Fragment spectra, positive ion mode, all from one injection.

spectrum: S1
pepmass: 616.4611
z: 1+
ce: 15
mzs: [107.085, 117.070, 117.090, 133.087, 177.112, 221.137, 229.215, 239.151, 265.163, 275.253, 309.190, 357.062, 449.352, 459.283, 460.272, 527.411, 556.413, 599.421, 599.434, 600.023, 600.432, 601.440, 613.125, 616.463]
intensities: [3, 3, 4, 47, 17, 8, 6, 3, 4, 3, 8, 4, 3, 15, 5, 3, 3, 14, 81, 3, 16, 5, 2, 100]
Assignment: Likely formula C30H62O11 ([M+NH4]+, ion C30H66NO11+). Class: Organooxygen compounds. Eluted at 85 s.
Chance of each structure for C30H62O11 [M+NH4]+: 0.51 CCCCCCCCCCOCCOCCOCCOCCOCCOCCOCCOCCOCCOCCO; 0.49 none of these
Assigned peaks: m/z 117.090 C6H13O2+; m/z 133.087 C6H13O3+; m/z 177.112 C8H17O4+; m/z 221.137 C10H21O5+; m/z 309.190 C14H29O7+; m/z 459.283 C20H43O11+; m/z 599.434 C30H63O11+ (loss of NH3); m/z 600.432 C29H62NO11+ (loss of CH4); m/z 616.463 precursor

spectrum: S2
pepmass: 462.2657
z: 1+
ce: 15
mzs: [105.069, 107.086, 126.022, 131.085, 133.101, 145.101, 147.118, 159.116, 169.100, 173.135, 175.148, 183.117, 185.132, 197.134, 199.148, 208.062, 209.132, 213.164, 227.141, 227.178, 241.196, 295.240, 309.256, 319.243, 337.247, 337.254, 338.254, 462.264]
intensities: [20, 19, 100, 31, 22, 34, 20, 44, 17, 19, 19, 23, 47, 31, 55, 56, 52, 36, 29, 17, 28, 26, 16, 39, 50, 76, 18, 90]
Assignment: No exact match. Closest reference: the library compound, CC(CCC(=O)NCCS(=O)(=O)O)C1CCC2C3CCC4CCCCC4(C)C3CC(O)C12C ([M+H-H2O]+ 466.2986), shifted by -4.0313 (-H4). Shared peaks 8, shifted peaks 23. That gives C26H40NO4S+. The scaffold is a hypothesis. Eluted at 207 s.
Assigned peaks: m/z 105.069 C8H9+; m/z 107.086 C8H11+; m/z 126.022 C2H8NO3S+; m/z 131.085 C10H11+; m/z 133.101 C10H13+; m/z 145.101 C11H13+; m/z 147.118 C11H15+; m/z 159.116 C12H15+; m/z 173.135 C10H21S+; m/z 175.148 C13H19+; m/z 183.117 C14H15+; m/z 185.132 C14H17+; m/z 197.134 C15H17+; m/z 199.148 C15H19+; m/z 208.062 C10H10NO4+; m/z 209.132 C16H17+; m/z 213.164 C16H21+; m/z 227.178 C17H23+; m/z 241.196 C18H25+; m/z 319.243 C24H31+; m/z 462.264 precursor

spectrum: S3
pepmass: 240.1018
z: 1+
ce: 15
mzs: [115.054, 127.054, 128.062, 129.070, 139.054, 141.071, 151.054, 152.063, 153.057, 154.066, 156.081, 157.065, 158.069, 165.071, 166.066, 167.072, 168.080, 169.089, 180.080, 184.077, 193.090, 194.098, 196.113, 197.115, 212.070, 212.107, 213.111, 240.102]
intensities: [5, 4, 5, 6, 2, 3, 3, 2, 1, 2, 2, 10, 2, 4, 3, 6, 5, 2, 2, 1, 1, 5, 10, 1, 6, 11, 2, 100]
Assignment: Best ion formula, uncertain: C15H14NO2+. Eluted at 287 s.
Assigned peaks: m/z 115.054 C9H7+; m/z 127.054 C10H7+; m/z 128.062 C10H8+•; m/z 129.070 C10H9+; m/z 139.054 C11H7+; m/z 141.071 C11H9+ (loss of C4H5NO2); m/z 151.054 C12H7+ (loss of C3H7NO2); m/z 152.063 C12H8+•; m/z 153.057 C11H7N+•; m/z 154.066 C11H8N+ (loss of C4H6O2); m/z 156.081 C11H10N+ (loss of C4H4O2); m/z 157.065 C11H9O+ (loss of C4H5NO); m/z 165.071 C13H9+ (loss of C2H5NO2); m/z 166.066 C12H8N+ (loss of C3H6O2); m/z 167.072 C12H9N+•; m/z 168.080 C12H10N+ (loss of C3H4O2); m/z 169.089 C12H11N+•; m/z 180.080 C13H10N+ (loss of C2H4O2); m/z 184.077 C12H10NO+ (loss of C3H4O); m/z 193.090 C14H11N+•; m/z 194.098 C14H12N+ (loss of CH2O2); m/z 196.113 C14H14N+ (loss of CO2); m/z 212.070 C13H10NO2+ (loss of C2H4); m/z 212.107 C14H14NO+ (loss of CO); m/z 240.102 precursor

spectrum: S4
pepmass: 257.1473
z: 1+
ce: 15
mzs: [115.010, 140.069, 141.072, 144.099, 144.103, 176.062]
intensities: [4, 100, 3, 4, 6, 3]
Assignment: The ion is C10H22N2NaO4+. Another ion of the same compound would help confirm this. Eluted at 430 s.
Assigned peaks: m/z 140.069 C5H11NNaO2+; m/z 144.103 C7H14NO2+

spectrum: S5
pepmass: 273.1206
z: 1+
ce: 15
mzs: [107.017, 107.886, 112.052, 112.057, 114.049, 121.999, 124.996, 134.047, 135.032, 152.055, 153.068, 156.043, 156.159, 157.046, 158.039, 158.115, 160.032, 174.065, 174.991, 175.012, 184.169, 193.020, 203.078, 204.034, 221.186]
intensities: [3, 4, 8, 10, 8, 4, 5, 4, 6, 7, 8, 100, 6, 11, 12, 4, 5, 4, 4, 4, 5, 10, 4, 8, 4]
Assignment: The ion is C10H22KN2O4+. Another ion of the same compound would help confirm this. Eluted at 430 s.
Assigned peaks: m/z 112.052 C4H11KN+; m/z 135.032 C5H8KN2+; m/z 153.068 C7H14KO+; m/z 156.043 C5H11KNO2+

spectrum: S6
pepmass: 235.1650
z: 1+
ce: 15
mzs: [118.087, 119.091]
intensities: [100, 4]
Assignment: The ion is C10H23N2O4+. Eluted at 436 s.
Assigned peaks: m/z 118.087 C5H12NO2+

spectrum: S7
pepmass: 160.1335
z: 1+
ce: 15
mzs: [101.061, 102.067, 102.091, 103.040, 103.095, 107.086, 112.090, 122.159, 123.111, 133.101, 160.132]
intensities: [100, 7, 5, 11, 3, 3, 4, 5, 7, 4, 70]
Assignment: The ion is C8H18NO2+. Eluted at 626 s.
Assigned peaks: m/z 101.061 C5H9O2+ (loss of C3H9N); m/z 102.091 C5H12NO+ (loss of C3H6O); m/z 160.132 precursor

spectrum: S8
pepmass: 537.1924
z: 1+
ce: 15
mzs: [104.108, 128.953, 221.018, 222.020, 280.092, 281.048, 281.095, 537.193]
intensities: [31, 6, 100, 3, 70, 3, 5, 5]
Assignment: The ion is C16H40N2NaO12P2+. Eluted at 640 s.
Assigned peaks: m/z 104.108 C5H14NO+; m/z 280.092 C8H20NNaO6P+; m/z 537.193 precursor

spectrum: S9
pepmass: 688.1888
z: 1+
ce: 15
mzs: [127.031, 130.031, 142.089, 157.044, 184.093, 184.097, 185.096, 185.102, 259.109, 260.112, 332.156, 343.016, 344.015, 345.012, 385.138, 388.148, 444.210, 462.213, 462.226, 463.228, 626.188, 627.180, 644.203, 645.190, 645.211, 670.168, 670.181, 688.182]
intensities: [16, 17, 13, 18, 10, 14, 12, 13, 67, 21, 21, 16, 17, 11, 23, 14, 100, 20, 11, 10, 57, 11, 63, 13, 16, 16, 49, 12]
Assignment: Level 4: C29H33F3N3O11P | [M+H]+. Eluted at 700 s.
Assigned peaks: m/z 185.096 C13H13O+; m/z 644.203 C28H34F3N3O9P+ (loss of CO2); m/z 645.190 C27H34F2N3O11P+•; m/z 670.181 C29H32F3N3O10P+ (loss of H2O); m/z 688.182 precursor

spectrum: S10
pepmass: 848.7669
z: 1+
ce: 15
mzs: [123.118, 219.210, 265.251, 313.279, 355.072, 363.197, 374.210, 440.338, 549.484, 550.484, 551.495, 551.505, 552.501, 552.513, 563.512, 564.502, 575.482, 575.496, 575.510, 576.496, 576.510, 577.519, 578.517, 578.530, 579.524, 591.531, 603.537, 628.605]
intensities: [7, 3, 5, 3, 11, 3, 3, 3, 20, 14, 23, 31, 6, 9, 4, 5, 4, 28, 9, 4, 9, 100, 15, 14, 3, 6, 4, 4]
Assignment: The ion is C53H102NO6+. Eluted at 960 s.
Assigned peaks: m/z 550.484 C34H64NO4+; m/z 551.505 C35H67O4+; m/z 564.502 C35H66NO4+; m/z 575.496 C36H65NO4+•; m/z 577.519 C37H69O4+; m/z 578.517 C36H68NO4+

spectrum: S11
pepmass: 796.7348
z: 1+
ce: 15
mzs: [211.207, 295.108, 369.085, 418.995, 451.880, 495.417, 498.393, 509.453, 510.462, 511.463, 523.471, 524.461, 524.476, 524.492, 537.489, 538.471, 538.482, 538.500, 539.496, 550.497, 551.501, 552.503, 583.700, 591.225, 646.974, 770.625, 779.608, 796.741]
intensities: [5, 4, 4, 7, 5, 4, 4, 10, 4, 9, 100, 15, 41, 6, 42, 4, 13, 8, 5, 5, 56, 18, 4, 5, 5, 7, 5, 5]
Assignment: triacylglycerol; TG 46:0; C49H94O6; [M+NH4]+. Eluted at 961 s.
Assigned peaks: m/z 211.207 C14H27O+; m/z 523.471 C33H63O4+; m/z 537.489 C34H65O4+; m/z 538.482 C33H64NO4+; m/z 551.501 C35H67O4+; m/z 796.741 precursor

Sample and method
Acquired on: Waters SYNAPT G2-S
